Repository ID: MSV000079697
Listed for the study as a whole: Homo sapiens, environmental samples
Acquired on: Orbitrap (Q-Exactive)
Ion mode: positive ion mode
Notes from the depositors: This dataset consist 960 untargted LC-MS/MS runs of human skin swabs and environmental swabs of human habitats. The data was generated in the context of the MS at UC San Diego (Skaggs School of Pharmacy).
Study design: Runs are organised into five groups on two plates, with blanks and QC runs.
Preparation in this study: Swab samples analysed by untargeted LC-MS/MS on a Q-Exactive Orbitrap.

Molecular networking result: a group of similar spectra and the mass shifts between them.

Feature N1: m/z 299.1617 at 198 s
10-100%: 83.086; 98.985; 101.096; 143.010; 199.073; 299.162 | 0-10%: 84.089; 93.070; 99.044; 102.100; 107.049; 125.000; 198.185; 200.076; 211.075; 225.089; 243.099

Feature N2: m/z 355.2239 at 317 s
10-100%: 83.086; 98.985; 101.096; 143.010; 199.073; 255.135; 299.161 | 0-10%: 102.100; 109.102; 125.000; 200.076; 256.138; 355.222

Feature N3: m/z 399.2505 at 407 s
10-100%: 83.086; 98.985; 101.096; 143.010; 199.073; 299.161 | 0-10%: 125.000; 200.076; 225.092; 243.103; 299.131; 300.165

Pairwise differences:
N3 = N2 +C2H4O (44.027)
N3 = N1 +C6H12O (100.089)

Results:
N3: Putatively Tri(butoxyethyl)phosphate (C18H39O7P, [M+H]+): CCCCOCCOP(=O)(OCCOCCCC)OCCOCCCC. Class: Organic acids and derivatives / Organic phosphoric acids and derivatives.
N2: Fragment formulas: 255.135 C10H24O5P+, 199.073 C6H16O5P+, 101.096 C6H13O+, 98.985 H4O4P+. C16H36O6P+; most likely C16H35O6P as [M+H]+. No structure assigned. Class: Organic phosphoric acids and derivatives.
N1: Formula C12H27O6P, ion [M+H]+. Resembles Bis(2-butoxyethyl) hydrogen phosphate (CCCCOCCOP(=O)(O)OCCOCCCC) but not peak for peak; possibly an isomer.
